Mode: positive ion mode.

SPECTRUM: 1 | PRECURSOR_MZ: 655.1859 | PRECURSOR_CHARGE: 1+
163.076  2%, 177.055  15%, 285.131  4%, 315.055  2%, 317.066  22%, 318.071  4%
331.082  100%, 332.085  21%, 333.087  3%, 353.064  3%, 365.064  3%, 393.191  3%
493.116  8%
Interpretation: Ion formula C29H35O17+; adduct and structure open. Eluted at 3.5 min.
Peaks:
177.055 = C10H9O3+
331.082 = C17H15O7+
493.116 = C26H21O10+

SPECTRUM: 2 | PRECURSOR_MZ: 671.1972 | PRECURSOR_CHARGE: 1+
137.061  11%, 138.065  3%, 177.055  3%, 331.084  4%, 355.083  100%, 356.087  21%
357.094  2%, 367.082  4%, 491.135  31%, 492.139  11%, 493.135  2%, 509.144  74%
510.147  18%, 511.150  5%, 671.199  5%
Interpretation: Ion formula C33H35O15+; adduct and structure open. Eluted at 3.6 min.
Peaks:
137.061 = C8H9O2+
355.083 = C19H15O7+
491.135 = C27H23O9+
671.199 = C33H35O15+ (precursor)

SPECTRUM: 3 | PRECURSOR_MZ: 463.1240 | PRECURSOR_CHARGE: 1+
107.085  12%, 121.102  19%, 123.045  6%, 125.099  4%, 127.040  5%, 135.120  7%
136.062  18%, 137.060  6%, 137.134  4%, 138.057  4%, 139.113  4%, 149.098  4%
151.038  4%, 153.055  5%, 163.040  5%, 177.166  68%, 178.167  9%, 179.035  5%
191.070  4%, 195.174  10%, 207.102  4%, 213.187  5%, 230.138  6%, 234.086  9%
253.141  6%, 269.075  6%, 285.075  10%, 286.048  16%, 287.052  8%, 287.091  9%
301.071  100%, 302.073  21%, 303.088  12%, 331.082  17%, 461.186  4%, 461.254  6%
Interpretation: Ion formula C22H23O11+; adduct and structure open. Eluted at 3.8 min.
Peaks:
121.102 = C9H13+
123.045 = C7H7O2+
127.040 = C6H7O3+
137.060 = C8H9O2+
137.134 = C10H17+
139.113 = C9H15O+
149.098 = C10H13O+
153.055 = C8H9O3+
163.040 = C9H7O3+
179.035 = C9H7O4+
286.048 = C15H10O6+•
301.071 = C16H13O6+
303.088 = C16H15O6+
331.082 = C17H15O7+

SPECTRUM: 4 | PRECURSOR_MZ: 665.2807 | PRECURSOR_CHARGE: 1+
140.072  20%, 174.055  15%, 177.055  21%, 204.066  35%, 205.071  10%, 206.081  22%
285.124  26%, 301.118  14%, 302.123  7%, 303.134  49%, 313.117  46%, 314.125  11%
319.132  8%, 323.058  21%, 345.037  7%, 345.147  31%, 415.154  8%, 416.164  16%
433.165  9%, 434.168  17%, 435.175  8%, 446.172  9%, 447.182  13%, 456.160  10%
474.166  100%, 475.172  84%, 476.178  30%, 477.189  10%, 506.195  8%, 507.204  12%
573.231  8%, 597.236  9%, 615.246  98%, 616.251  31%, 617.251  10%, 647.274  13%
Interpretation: Likely formula C34H40N4O10 ([M+H]+, ion C34H41N4O10+). Eluted at 3.8 min.
Peaks:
140.072 = C7H10NO2+
174.055 = C8H6N4O+•
177.055 = C8H7N3O2+•
204.066 = C11H10NO3+
206.081 = C9H10N4O2+•
285.124 = C13H19NO6+•
301.118 = C13H19NO7+•
303.134 = C16H19N2O4+
313.117 = C12H17N4O6+
314.125 = C14H20NO7+
319.132 = C16H19N2O5+
345.147 = C18H21N2O5+
415.154 = C21H23N2O7+
416.164 = C24H22N3O4+
434.168 = C16H26N4O10+•
435.175 = C16H27N4O10+
474.166 = C23H26N2O9+•
475.172 = C23H27N2O9+
477.189 = C23H29N2O9+
506.195 = C27H28N3O7+
507.204 = C29H31O8+
597.236 = C33H33N4O7+ (loss of CH8O3)
615.246 = C33H35N4O8+ (loss of CH6O2)
647.274 = C34H39N4O9+ (loss of H2O)

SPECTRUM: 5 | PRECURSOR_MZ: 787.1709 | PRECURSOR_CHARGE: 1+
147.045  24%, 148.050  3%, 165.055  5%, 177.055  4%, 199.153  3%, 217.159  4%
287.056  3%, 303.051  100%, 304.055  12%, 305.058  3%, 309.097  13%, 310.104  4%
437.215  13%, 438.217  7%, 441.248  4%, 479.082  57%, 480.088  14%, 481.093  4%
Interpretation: Likely formula C36H34O20 ([M+H]+, ion C36H35O20+). Class: Flavonoids. Eluted at 3.9 min.
Peaks:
147.045 = C9H7O2+
165.055 = C9H9O3+
303.051 = C15H11O7+
309.097 = C15H17O7+
437.215 = C30H29O3+

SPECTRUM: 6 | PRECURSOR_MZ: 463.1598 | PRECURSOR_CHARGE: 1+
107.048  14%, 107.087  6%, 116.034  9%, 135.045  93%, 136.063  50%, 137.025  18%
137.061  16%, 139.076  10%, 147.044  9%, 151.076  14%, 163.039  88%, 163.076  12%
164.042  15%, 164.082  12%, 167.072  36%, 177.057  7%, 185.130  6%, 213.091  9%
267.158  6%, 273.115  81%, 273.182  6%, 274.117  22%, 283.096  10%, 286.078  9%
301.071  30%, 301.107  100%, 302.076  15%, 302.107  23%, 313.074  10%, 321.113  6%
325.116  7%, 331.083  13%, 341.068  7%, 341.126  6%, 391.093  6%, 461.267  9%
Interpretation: Ion formula C23H27O10+; adduct and structure open. Eluted at 4.1 min.
Peaks:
107.087 = C8H11+
135.045 = C8H7O2+
137.061 = C8H9O2+
139.076 = C8H11O2+
147.044 = C9H7O2+
151.076 = C9H11O2+
163.039 = C9H7O3+
163.076 = C10H11O2+
167.072 = C9H11O3+
273.115 = C16H17O4+
301.107 = C17H17O5+
313.074 = C17H13O6+
321.113 = C20H17O4+
325.116 = C12H21O10+
331.083 = C17H15O7+
341.126 = C16H21O8+

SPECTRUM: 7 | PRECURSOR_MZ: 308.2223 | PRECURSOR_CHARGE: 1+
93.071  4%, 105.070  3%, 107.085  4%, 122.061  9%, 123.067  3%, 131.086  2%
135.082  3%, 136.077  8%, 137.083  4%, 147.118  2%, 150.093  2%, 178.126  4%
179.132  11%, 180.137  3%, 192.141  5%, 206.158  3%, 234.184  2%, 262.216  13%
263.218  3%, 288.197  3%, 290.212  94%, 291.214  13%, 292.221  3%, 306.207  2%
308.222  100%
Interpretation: Likely formula C18H29NO3 ([M+H]+, ion C18H30NO3+). Eluted at 4.3 min.
Peaks:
107.085 = C8H11+
122.061 = C7H8NO+
136.077 = C8H10NO+
179.132 = C11H17NO+•
290.212 = C18H28NO2+ (loss of H2O)
308.222 = C18H30NO3+ (precursor)

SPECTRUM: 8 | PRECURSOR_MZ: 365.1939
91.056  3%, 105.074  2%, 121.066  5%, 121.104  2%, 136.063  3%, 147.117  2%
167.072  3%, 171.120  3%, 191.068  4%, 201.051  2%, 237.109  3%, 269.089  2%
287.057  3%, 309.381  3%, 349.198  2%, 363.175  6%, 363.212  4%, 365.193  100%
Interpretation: Not annotated. Eluted at 4.4 min.

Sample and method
Organism: Ceratotherium simum simum
Acquired on: maXis
Study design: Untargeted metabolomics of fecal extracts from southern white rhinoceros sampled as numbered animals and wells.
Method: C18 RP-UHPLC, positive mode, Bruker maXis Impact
Material: feces
Extract: methanol
Title: SD Zoo - TheWilds - Maxis
